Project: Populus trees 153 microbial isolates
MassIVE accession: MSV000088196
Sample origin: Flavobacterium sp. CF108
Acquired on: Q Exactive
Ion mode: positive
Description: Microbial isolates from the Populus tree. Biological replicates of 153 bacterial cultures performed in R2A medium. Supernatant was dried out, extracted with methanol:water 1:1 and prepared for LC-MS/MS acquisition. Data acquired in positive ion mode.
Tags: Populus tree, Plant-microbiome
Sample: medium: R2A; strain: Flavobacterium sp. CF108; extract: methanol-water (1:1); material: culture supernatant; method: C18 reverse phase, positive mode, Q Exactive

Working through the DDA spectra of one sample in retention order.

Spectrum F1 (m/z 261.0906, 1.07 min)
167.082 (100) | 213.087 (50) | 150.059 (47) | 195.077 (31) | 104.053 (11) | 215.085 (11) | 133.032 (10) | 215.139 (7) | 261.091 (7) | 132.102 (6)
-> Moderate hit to PyroGlu-Met, C(=O)(O)C(CCSC)NC(=O)C1CCC(=O)N1; C10H16N2O4S as [M+H]+. The formula is firmer than the structure. Compound class: Organic acids and derivatives / Carboxylic acids and derivatives.
Assigned peaks: m/z 104.053 C4H10NS+ | m/z 132.102 C6H14NO2+ | m/z 133.032 C5H9O2S+ | m/z 150.059 C5H12NO2S+ | m/z 167.082 C8H11N2O2+ loss of C2H6O2S | m/z 195.077 C9H11N2O3+ loss of CH6OS | m/z 213.087 C9H13N2O4+ loss of CH4S | m/z 215.085 C9H15N2O2S+ loss of CH2O2 | m/z 261.091 precursor

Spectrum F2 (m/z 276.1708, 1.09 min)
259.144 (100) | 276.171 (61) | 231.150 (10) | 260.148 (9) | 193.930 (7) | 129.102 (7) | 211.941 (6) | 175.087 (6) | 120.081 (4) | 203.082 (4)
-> Ion C15H22N3O2+, likely [M+H]+ of C15H21N3O2; structure open. Likely class: Carboxylic acids and derivatives.
Structure candidates for C15H21N3O2 [M+H]+, most likely first: 3-(4-aminobutyl)-6-benzylpiperazine-2,5-dione, NCCCCC1NC(=O)C(Cc2ccccc2)NC1=O: 0.39 | none of these: 0.61
Assigned peaks: m/z 120.081 C8H10N+ | m/z 129.102 C6H13N2O+ | m/z 175.087 C10H11N2O+ | m/z 203.082 C11H11N2O2+ loss of C4H11N | m/z 231.150 C14H19N2O+ loss of CH3NO | m/z 259.144 C15H19N2O2+ loss of NH3 | m/z 276.171 precursor

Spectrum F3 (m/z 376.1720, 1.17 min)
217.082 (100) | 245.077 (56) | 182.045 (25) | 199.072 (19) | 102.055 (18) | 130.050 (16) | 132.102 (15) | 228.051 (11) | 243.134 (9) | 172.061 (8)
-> Ion C15H26N3O8+, likely [M+H]+ of C15H25N3O8; structure open.
Assigned peaks: m/z 102.055 C4H8NO2+ | m/z 130.050 C5H8NO3+ | m/z 132.102 C6H14NO2+ | m/z 172.061 C7H10NO4+ | m/z 182.045 C8H8NO4+ | m/z 199.072 C8H11N2O4+ | m/z 217.082 C8H13N2O5+ | m/z 228.051 C9H10NO6+ | m/z 243.134 C11H19N2O4+ | m/z 245.077 C9H13N2O6+

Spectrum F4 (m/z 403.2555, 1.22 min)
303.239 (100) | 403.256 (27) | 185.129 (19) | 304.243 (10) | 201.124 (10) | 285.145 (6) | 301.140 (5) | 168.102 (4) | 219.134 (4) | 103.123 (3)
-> Ion C18H35N4O6+, likely [M+H]+ of C18H34N4O6; structure open. Likely class: Fatty Acyls.
Structure candidates for C18H34N4O6 [M+H]+, most likely first: NCCCCCNC(=O)CCC(=O)NCCCCCN(O)C(=O)CCC(=O)O (in silico): 0.05 | NCCCCCN(O)C(=O)CCC(=O)NCCCCCN(O)C(=O)CCC=O: 0.04 | NCCCCCNC(=O)CCC(=O)N(O)CCCCCNC(=O)CCC(=O)O (in silico): 0.04 | none of these: 0.87
Assigned peaks: m/z 168.102 C9H14NO2+ | m/z 185.129 C9H17N2O2+ | m/z 201.124 C9H17N2O3+ | m/z 285.145 C13H21N2O5+ | m/z 301.140 C13H21N2O6+ | m/z 303.239 C14H31N4O3+ | m/z 403.256 precursor

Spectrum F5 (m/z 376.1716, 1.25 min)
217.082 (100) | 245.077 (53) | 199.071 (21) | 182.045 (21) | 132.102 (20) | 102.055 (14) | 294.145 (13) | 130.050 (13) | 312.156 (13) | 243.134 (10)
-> Ion C15H26N3O8+, likely [M+H]+ of C15H25N3O8; structure open.
Assigned peaks: m/z 102.055 C4H8NO2+ | m/z 130.050 C5H8NO3+ | m/z 132.102 C6H14NO2+ | m/z 182.045 C8H8NO4+ | m/z 199.071 C8H11N2O4+ | m/z 217.082 C8H13N2O5+ | m/z 243.134 C11H19N2O4+ | m/z 245.077 C9H13N2O6+ | m/z 294.145 C14H20N3O4+ loss of CH6O4 | m/z 312.156 C14H22N3O5+ loss of CH2O2 + H2O

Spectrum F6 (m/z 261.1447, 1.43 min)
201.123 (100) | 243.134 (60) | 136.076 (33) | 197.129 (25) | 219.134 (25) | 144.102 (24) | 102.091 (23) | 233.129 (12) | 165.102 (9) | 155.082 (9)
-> Ion formula C11H21N2O5+; adduct and structure open. Likely class: Fatty Acyls.
Assigned peaks: m/z 102.091 C5H12NO+ | m/z 136.076 C8H10NO+ | m/z 144.102 C7H14NO2+ | m/z 155.082 C7H11N2O2+ | m/z 165.102 C9H13N2O+ loss of C2H8O4 | m/z 197.129 C10H17N2O2+ loss of CH2O2 + H2O | m/z 201.123 C9H17N2O3+ loss of C2H4O2 | m/z 219.134 C9H19N2O4+ loss of C2H2O | m/z 243.134 C11H19N2O4+ loss of H2O

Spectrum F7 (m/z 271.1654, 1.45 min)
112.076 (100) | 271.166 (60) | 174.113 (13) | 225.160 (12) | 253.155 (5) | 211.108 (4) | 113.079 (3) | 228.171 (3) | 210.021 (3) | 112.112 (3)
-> Ion C13H23N2O4+, likely [M+H]+ of C13H22N2O4; structure open. Likely class: Carboxylic acids and derivatives.
Assigned peaks: m/z 112.076 C6H10NO+ | m/z 174.113 C8H16NO3+ loss of C5H7NO | m/z 211.108 C10H15N2O3+ loss of C3H8O | m/z 225.160 C12H21N2O2+ loss of CH2O2 | m/z 253.155 C13H21N2O3+ loss of H2O | m/z 271.166 precursor

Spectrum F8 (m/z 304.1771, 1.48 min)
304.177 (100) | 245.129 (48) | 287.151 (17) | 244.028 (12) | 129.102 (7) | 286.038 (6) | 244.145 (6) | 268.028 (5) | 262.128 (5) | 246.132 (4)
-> Ion C15H22N5O2+, likely [M+H]+ of C15H21N5O2; structure open. Likely class: Carboxylic acids and derivatives.
Structure candidates for C15H21N5O2 [M+H]+, most likely first: N=C(N)NCCCC1NC(=O)C(Cc2ccccc2)NC1=O: 0.43 | none of these: 0.57
Assigned peaks: m/z 129.102 C6H13N2O+ | m/z 244.145 C14H18N3O+ loss of CH4N2O | m/z 245.129 C14H17N2O2+ loss of CH5N3 | m/z 287.151 C15H19N4O2+ loss of NH3 | m/z 304.177 precursor

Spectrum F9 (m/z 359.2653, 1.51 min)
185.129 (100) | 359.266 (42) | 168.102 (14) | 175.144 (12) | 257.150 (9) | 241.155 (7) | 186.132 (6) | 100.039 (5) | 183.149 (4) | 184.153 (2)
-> Tentative composition C17H35N4O4+.
Assigned peaks: m/z 100.039 C4H6NO2+ | m/z 168.102 C9H14NO2+ | m/z 175.144 C8H19N2O2+ | m/z 183.149 C10H19N2O+ | m/z 185.129 C9H17N2O2+ | m/z 241.155 C12H21N2O3+ | m/z 257.150 C12H21N2O4+ | m/z 359.266 precursor

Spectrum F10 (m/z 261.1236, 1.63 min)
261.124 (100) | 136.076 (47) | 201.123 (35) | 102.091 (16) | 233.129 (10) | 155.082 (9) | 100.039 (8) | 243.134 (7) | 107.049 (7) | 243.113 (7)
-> Ion formula C14H17N2O3+; adduct and structure open. Likely class: Carboxylic acids and derivatives.
Assigned peaks: m/z 100.039 C4H6NO2+ | m/z 102.091 C5H12NO+ | m/z 107.049 C7H7O+ | m/z 136.076 C8H10NO+ | m/z 155.082 C7H11N2O2+ | m/z 233.129 C13H17N2O2+ loss of CO | m/z 243.113 C14H15N2O2+ loss of H2O | m/z 261.124 precursor

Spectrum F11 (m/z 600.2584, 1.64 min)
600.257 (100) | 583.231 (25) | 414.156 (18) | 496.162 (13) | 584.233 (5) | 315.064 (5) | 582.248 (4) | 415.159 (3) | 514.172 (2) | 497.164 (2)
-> C28H35FN7O7+ fits the precursor and fragments; [M+H]+ of C28H34FN7O7. Structure not assigned.
Assigned peaks: m/z 315.064 C13H8FN6O3+ | m/z 496.162 C24H23FN5O6+ | m/z 514.172 C24H25FN5O7+ loss of C4H10N2 | m/z 582.248 C28H33FN7O6+ loss of H2O | m/z 583.231 C28H32FN6O7+ loss of NH3 | m/z 600.257 precursor

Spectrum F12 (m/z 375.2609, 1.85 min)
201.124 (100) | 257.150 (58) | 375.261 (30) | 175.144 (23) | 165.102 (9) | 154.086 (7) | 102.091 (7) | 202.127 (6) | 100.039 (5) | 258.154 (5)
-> Ion C17H35N4O5+, likely [M+H]+ of C17H34N4O5; structure open.
Structure candidates for C17H34N4O5 [M+H]+, most likely first: CCC(=O)N(O)CCCCCNC(=O)CCC(=O)N(O)CCCCCN (in silico): 0.19 | none of these: 0.81
Assigned peaks: m/z 100.039 C4H6NO2+ | m/z 102.091 C5H12NO+ | m/z 154.086 C8H12NO2+ | m/z 165.102 C9H13N2O+ | m/z 175.144 C8H19N2O2+ | m/z 201.124 C9H17N2O3+ | m/z 257.150 C12H21N2O4+ | m/z 375.261 precursor

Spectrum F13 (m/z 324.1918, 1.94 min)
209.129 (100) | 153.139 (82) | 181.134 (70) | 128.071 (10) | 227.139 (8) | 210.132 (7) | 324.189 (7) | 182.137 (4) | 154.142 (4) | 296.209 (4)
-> Ion C16H26N3O4+, likely [M+H]+ of C16H25N3O4; structure open. Likely class: Carboxylic acids and derivatives.
Assigned peaks: m/z 128.071 C6H10NO2+ | m/z 153.139 C9H17N2+ | m/z 181.134 C10H17N2O+ | m/z 209.129 C11H17N2O2+ | m/z 227.139 C11H19N2O3+ loss of C5H7NO | m/z 324.189 precursor

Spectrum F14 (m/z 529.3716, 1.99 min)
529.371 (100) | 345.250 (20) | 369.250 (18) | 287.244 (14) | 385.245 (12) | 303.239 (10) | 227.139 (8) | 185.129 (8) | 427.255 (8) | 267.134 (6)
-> Ion C25H49N6O6+, likely [M+H]+ of C25H48N6O6; structure open.
Structure candidates for C25H48N6O6 [M+H]+, most likely first: CC(=O)NCCCCCNC(=O)CCC(=O)NCCCCCNC(=O)CCC(=O)N(O)CCCCCN (in silico): 0.05 | CC(=O)NCCCCCNC(=O)CCC(=O)N(O)CCCCCNC(=O)CCC(=O)NCCCCCN (in silico): 0.04 | CC(=O)NCCCCCNC(=O)CCC(=O)NCCCCCNC(=O)CCC(=O)NCCCCCNO: 0.03 | none of these: 0.88
Assigned peaks: m/z 185.129 C9H17N2O2+ | m/z 227.139 C11H19N2O3+ | m/z 267.134 C13H19N2O4+ | m/z 287.244 C14H31N4O2+ | m/z 303.239 C14H31N4O3+ | m/z 345.250 C16H33N4O4+ | m/z 369.250 C18H33N4O4+ | m/z 385.245 C18H33N4O5+ | m/z 427.255 C20H35N4O6+ | m/z 529.371 precursor

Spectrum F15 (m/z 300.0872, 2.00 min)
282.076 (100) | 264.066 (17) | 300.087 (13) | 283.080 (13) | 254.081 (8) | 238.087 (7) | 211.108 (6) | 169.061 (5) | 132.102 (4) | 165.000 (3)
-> Tentative composition C16H14NO5+.
Assigned peaks: m/z 238.087 C15H12NO2+ loss of CH2O3 | m/z 254.081 C15H12NO3+ loss of CH2O2 | m/z 264.066 C16H10NO3+ loss of 2 H2O | m/z 282.076 C16H12NO4+ loss of H2O | m/z 300.087 precursor

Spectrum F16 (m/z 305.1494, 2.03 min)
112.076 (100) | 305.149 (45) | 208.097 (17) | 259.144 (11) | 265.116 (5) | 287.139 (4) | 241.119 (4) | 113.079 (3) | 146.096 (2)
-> Ion C16H21N2O4+, likely [M+H]+ of C16H20N2O4; structure open. Likely class: Carboxylic acids and derivatives.
Structure candidates for C16H20N2O4 [M+H]+, most likely first: CC(=O)N1CCCC1C(=O)NC(Cc1ccccc1)C(=O)O: 0.23 | CC(=O)NC(Cc1ccccc1)C(=O)N1CCCC1C(=O)O: 0.04 | none of these: 0.73
Assigned peaks: m/z 112.076 C6H10NO+ | m/z 208.097 C11H14NO3+ loss of C5H7NO | m/z 259.144 C15H19N2O2+ loss of CH2O2 | m/z 287.139 C16H19N2O3+ loss of H2O | m/z 305.149 precursor

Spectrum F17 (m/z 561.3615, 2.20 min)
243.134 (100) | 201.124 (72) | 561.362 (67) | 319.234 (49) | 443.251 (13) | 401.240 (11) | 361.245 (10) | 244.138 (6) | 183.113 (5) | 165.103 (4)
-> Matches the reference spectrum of deferoxamine. Formula C25H48N6O8, ion [M+H]+, structure O=C(CCC(=O)N(O)CCCCCNC(=O)CCC(=O)N(O)CCCCCN)NCCCCCN(O)C(C)=O. Belongs to Carboxylic acids and derivatives.
Assigned peaks: m/z 165.103 C9H13N2O+ | m/z 183.113 C9H15N2O2+ | m/z 201.124 C9H17N2O3+ | m/z 243.134 C11H19N2O4+ from *C(=O)CCC(=O)NCCCCCN(O)C(C)=O | m/z 319.234 C14H31N4O4+ from *N(O)CCCCCNC(=O)CCC(=O)N(O)CCCCCN | m/z 361.245 C16H33N4O5+ | m/z 401.240 C18H33N4O6+ | m/z 443.251 C20H35N4O7+ | m/z 561.362 precursor

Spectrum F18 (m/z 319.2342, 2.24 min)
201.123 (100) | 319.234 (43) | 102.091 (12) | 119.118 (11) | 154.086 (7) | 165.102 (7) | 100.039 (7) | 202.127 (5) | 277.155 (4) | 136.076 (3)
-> Ion C14H31N4O4+, likely [M+H]+ of C14H30N4O4; structure open.
Structure candidates for C14H30N4O4 [M+H]+, most likely first: NCCCCCN(O)C(=O)CCC(=O)NCCCCCNO (in silico): 0.15 | NCCCCCN(O)C(=O)CCC(=O)N(O)CCCCCN (in silico): 0.06 | none of these: 0.79
Assigned peaks: m/z 100.039 C4H6NO2+ | m/z 102.091 C5H12NO+ | m/z 119.118 C5H15N2O+ | m/z 154.086 C8H12NO2+ | m/z 165.102 C9H13N2O+ | m/z 201.123 C9H17N2O3+ | m/z 319.234 precursor

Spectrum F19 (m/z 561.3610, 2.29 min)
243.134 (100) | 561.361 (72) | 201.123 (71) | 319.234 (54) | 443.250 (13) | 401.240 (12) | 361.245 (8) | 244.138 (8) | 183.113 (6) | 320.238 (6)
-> [M+H]+ of deferoxamine (C25H48N6O8); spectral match. CC(=O)N(O)CCCCCNC(=O)CCC(=O)N(O)CCCCCNC(=O)CCC(=O)N(O)CCCCCN. Belongs to Organic acids and derivatives > Carboxylic acids and derivatives.
Assigned peaks: m/z 183.113 C9H15N2O2+ | m/z 201.123 C9H17N2O3+ | m/z 243.134 C11H19N2O4+ from *C(=O)CCC(=O)NCCCCCN(O)C(C)=O | m/z 319.234 C14H31N4O4+ from *N(O)CCCCCNC(=O)CCC(=O)N(O)CCCCCN | m/z 361.245 C16H33N4O5+ | m/z 401.240 C18H33N4O6+ | m/z 443.250 C20H35N4O7+ | m/z 561.361 precursor

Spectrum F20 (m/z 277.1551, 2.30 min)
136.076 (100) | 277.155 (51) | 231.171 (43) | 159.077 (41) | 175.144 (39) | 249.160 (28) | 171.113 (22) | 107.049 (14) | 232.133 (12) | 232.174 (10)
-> Ion C15H21N2O3+, likely [M+H]+ of C15H20N2O3; structure open. Likely class: Carboxylic acids and derivatives.
Assigned peaks: m/z 107.049 C7H7O+ | m/z 136.076 C8H10NO+ | m/z 159.077 C6H11N2O3+ | m/z 171.113 C8H15N2O2+ | m/z 232.133 C14H18NO2+ loss of CH3NO | m/z 249.160 C14H21N2O2+ loss of CO | m/z 277.155 precursor

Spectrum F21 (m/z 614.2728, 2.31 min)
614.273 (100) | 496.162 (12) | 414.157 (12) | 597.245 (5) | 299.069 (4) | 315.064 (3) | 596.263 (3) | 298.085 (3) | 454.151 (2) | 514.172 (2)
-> Level 4: C29H37FN7O7+.
Assigned peaks: m/z 298.085 C13H9FN7O+ | m/z 454.151 C22H21FN5O5+ | m/z 496.162 C24H23FN5O6+ | m/z 514.172 C24H25FN5O7+ | m/z 596.263 C29H35FN7O6+ loss of H2O | m/z 597.245 C29H34FN6O7+ loss of NH3 | m/z 614.273 precursor

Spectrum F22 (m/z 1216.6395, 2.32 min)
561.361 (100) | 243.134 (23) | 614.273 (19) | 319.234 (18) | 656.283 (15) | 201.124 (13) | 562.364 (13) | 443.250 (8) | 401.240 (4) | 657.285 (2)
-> Unassigned.

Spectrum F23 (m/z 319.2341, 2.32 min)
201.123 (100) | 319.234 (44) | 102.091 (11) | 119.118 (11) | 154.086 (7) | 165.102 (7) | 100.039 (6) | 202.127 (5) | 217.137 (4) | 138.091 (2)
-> Ion C14H31N4O4+, likely [M+H]+ of C14H30N4O4; structure open.
Structure candidates for C14H30N4O4 [M+H]+, most likely first: NCCCCCN(O)C(=O)CCC(=O)NCCCCCNO (in silico): 0.15 | NCCCCCN(O)C(=O)CCC(=O)N(O)CCCCCN (in silico): 0.06 | none of these: 0.79
Assigned peaks: m/z 100.039 C4H6NO2+ | m/z 102.091 C5H12NO+ | m/z 119.118 C5H15N2O+ | m/z 154.086 C8H12NO2+ | m/z 165.102 C9H13N2O+ | m/z 201.123 C9H17N2O3+ | m/z 319.234 precursor

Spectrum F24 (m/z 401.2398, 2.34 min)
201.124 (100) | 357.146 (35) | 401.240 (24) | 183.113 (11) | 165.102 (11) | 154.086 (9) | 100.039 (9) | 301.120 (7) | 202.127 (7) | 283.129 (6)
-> Ion formula C18H33N4O6+; adduct and structure open. Likely class: Macrolactams.
Assigned peaks: m/z 100.039 C4H6NO2+ | m/z 154.086 C8H12NO2+ | m/z 165.102 C9H13N2O+ | m/z 183.113 C9H15N2O2+ | m/z 201.124 C9H17N2O3+ | m/z 283.129 C13H19N2O5+ | m/z 401.240 precursor

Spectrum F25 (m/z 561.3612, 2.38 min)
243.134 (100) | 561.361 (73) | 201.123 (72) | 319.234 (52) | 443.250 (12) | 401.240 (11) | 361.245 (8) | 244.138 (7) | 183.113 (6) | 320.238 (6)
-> deferoxamine, C25H48N6O8, [M+H]+, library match (level 2). SMILES CC(=O)N(O)CCCCCNC(=O)CCC(=O)N(O)CCCCCNC(=O)CCC(=O)N(O)CCCCCN. Class: Organic acids and derivatives / Carboxylic acids and derivatives. Co-elutes with F22, which gives this ion as a fragment: possibly formed in the source.
Assigned peaks: m/z 183.113 C9H15N2O2+ | m/z 201.123 C9H17N2O3+ | m/z 243.134 C11H19N2O4+ from *C(=O)CCC(=O)NCCCCCN(O)C(C)=O | m/z 319.234 C14H31N4O4+ from *N(O)CCCCCNC(=O)CCC(=O)N(O)CCCCCN | m/z 361.245 C16H33N4O5+ | m/z 401.240 C18H33N4O6+ | m/z 443.250 C20H35N4O7+ | m/z 561.361 precursor

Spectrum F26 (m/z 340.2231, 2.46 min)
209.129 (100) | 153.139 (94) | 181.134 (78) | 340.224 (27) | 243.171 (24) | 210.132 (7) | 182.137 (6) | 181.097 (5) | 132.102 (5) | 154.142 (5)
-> Ion C17H30N3O4+, likely [M+H]+ of C17H29N3O4; structure open.
Assigned peaks: m/z 132.102 C6H14NO2+ | m/z 153.139 C9H17N2+ | m/z 181.097 C9H13N2O2+ | m/z 181.134 C10H17N2O+ | m/z 209.129 C11H17N2O2+ | m/z 243.171 C12H23N2O3+ loss of C5H7NO | m/z 340.224 precursor

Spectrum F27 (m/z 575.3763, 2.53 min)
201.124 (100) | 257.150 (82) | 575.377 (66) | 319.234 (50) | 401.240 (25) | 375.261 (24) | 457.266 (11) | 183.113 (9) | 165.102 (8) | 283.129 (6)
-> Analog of deferoxamine (CC(=O)N(O)CCCCCNC(=O)CCC(=O)N(O)CCCCCNC(=O)CCC(=O)N(O)CCCCCN); mass difference +14.0157, +CH2. Formula C26H50N6O8, [M+H]+. Likely change: one more CH2 (methylated form or homolog). The scaffold is a hypothesis.
Assigned peaks: m/z 165.102 C9H13N2O+ | m/z 183.113 C9H15N2O2+ | m/z 201.124 C9H17N2O3+ | m/z 257.150 C12H21N2O4+ | m/z 283.129 C13H19N2O5+ | m/z 319.234 C14H31N4O4+ | m/z 375.261 C17H35N4O5+ | m/z 401.240 C18H33N4O6+ | m/z 575.377 precursor

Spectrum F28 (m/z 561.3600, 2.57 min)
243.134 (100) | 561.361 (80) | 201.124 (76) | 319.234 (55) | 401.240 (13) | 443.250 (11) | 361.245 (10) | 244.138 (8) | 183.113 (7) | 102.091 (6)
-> C25H48N6O8, seen as [M+H]+. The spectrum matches deferoxamine, CC(=O)N(O)CCCCCNC(=O)CCC(=O)N(O)CCCCCNC(=O)CCC(=O)N(O)CCCCCN (MSI level 2). (Carboxylic acids and derivatives).
Assigned peaks: m/z 102.091 C5H12NO+ | m/z 183.113 C9H15N2O2+ | m/z 201.124 C9H17N2O3+ | m/z 243.134 C11H19N2O4+ from *C(=O)CCC(=O)NCCCCCN(O)C(C)=O | m/z 319.234 C14H31N4O4+ from *N(O)CCCCCNC(=O)CCC(=O)N(O)CCCCCN | m/z 361.245 C16H33N4O5+ | m/z 401.240 C18H33N4O6+ | m/z 443.250 C20H35N4O7+ | m/z 561.361 precursor

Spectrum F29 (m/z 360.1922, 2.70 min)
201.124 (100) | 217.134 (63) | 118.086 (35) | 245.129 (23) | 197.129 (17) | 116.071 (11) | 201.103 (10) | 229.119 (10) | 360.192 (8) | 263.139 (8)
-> Ion C19H26N3O4+, likely [M+H]+ of C19H25N3O4; structure open. Likely class: Polypeptides.
Structure candidates for C19H25N3O4 [M+H]+, most likely first: Pro-Phe-Pro, O=C(NC(Cc1ccccc1)C(=O)N1CCCC1C(=O)O)C1CCCN1: 0.46 | Phe-Pro-Pro, NC(Cc1ccccc1)C(=O)N1CCCC1C(=O)N1CCCC1C(=O)O: 0.19 | none of these: 0.35
Assigned peaks: m/z 116.071 C5H10NO2+ | m/z 118.086 C5H12NO2+ | m/z 197.129 C10H17N2O2+ | m/z 201.103 C12H13N2O+ | m/z 201.124 C9H17N2O3+ | m/z 217.134 C13H17N2O+ | m/z 229.119 C10H17N2O4+ | m/z 245.129 C14H17N2O2+ | m/z 263.139 C14H19N2O3+ loss of C5H7NO | m/z 360.192 precursor

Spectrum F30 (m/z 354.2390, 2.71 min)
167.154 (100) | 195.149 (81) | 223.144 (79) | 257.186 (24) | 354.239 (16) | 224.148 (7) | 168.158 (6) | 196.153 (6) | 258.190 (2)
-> Ion C18H32N3O4+, likely [M+H]+ of C18H31N3O4; structure open. Likely class: Carboxylic acids and derivatives.
Assigned peaks: m/z 167.154 C10H19N2+ | m/z 195.149 C11H19N2O+ | m/z 223.144 C12H19N2O2+ | m/z 257.186 C13H25N2O3+ loss of C5H7NO | m/z 354.239 precursor

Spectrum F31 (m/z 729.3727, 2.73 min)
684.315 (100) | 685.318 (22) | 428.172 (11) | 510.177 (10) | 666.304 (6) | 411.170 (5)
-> Unassigned.

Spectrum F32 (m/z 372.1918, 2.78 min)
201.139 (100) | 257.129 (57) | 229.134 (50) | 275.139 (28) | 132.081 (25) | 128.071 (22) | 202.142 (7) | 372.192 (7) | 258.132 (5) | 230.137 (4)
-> Ion C20H26N3O4+, likely [M+H]+ of C20H25N3O4; structure open. Likely class: Carboxylic acids and derivatives.
Assigned peaks: m/z 128.071 C6H10NO2+ | m/z 132.081 C9H10N+ | m/z 201.139 C13H17N2+ | m/z 229.134 C14H17N2O+ | m/z 257.129 C15H17N2O2+ | m/z 275.139 C15H19N2O3+ loss of C5H7NO | m/z 372.192 precursor

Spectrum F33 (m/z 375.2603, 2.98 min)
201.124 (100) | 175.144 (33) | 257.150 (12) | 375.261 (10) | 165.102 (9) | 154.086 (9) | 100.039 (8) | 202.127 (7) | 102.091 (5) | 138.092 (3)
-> Ion C17H35N4O5+, likely [M+H]+ of C17H34N4O5; structure open.
Structure candidates for C17H34N4O5 [M+H]+, most likely first: CCC(=O)N(O)CCCCCNC(=O)CCC(=O)N(O)CCCCCN (in silico): 0.19 | none of these: 0.81
Assigned peaks: m/z 100.039 C4H6NO2+ | m/z 102.091 C5H12NO+ | m/z 154.086 C8H12NO2+ | m/z 165.102 C9H13N2O+ | m/z 175.144 C8H19N2O2+ | m/z 201.124 C9H17N2O3+ | m/z 257.150 C12H21N2O4+ | m/z 375.261 precursor

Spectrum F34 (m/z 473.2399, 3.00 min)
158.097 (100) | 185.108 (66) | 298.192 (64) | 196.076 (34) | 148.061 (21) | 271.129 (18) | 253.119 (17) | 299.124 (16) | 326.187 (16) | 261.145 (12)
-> Ion C24H33N4O6+, likely [M+H]+ of C24H32N4O6; structure open.
Assigned peaks: m/z 148.061 C5H10NO4+ | m/z 158.097 C11H12N+ | m/z 185.108 C12H13N2+ | m/z 196.076 C13H10NO+ | m/z 253.119 C12H17N2O4+ | m/z 261.145 C11H21N2O5+ | m/z 271.129 C12H19N2O5+ | m/z 298.192 C18H24N3O+ | m/z 299.124 C13H19N2O6+ | m/z 326.187 C19H24N3O2+

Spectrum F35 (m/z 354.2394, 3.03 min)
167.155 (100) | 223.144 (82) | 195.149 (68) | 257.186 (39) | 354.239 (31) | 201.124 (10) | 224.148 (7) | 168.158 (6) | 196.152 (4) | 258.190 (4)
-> Ion C18H32N3O4+, likely [M+H]+ of C18H31N3O4; structure open. Likely class: Carboxylic acids and derivatives.
Assigned peaks: m/z 167.155 C10H19N2+ | m/z 195.149 C11H19N2O+ | m/z 201.124 C9H17N2O3+ | m/z 223.144 C12H19N2O2+ | m/z 257.186 C13H25N2O3+ loss of C5H7NO | m/z 354.239 precursor

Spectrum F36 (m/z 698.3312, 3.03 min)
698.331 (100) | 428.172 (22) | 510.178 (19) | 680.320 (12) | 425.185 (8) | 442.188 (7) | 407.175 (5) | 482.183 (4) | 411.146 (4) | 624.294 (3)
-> Formula only (level 4): C34H44FN7O8, [M+H]+.
Assigned peaks: m/z 510.178 C25H25FN5O6+ | m/z 680.320 C34H43FN7O7+ loss of H2O | m/z 698.331 precursor

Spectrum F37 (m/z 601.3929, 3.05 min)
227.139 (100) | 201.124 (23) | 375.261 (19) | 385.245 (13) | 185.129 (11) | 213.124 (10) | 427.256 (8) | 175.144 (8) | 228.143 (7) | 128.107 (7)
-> Ion C28H53N6O8+, likely [M+H]+ of C28H52N6O8; structure open.
Structure candidates for C28H52N6O8 [M+H]+, most likely first: CCC(=O)NCCCCCN(O)C(=O)CCC(=O)NCCCCCN(O)C(=O)CCC(=O)NCCCCCNC(C)=O (in silico): 0.17 | CC(=O)NCCCCCNC(=O)CCC(=O)N(O)CCCCCNC(=O)CCC(=O)NCCCCCNC(=O)CCO: 0.06 | none of these: 0.77
Assigned peaks: m/z 128.107 C7H14NO+ | m/z 175.144 C8H19N2O2+ | m/z 185.129 C9H17N2O2+ | m/z 201.124 C9H17N2O3+ | m/z 213.124 C10H17N2O3+ | m/z 227.139 C11H19N2O3+ | m/z 375.261 C17H35N4O5+ | m/z 385.245 C18H33N4O5+ | m/z 427.256 C20H35N4O6+

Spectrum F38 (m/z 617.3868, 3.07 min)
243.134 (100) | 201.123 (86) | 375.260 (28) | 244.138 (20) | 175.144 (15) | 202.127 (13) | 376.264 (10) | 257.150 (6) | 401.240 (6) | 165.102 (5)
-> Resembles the [M+H]+ spectrum of deferoxamine (CC(=O)N(O)CCCCCNC(=O)CCC(=O)N(O)CCCCCNC(=O)CCC(=O)N(O)CCCCCN, m/z 561.3606); the precursor differs by +C3H4O. Ion C28H53N6O9+, neutral C28H52N6O9. The link is tentative.
Assigned peaks: m/z 165.102 C9H13N2O+ | m/z 175.144 C8H19N2O2+ | m/z 201.123 C9H17N2O3+ | m/z 243.134 C11H19N2O4+ | m/z 257.150 C12H21N2O4+ | m/z 375.260 C17H35N4O5+ | m/z 401.240 C18H33N4O6+
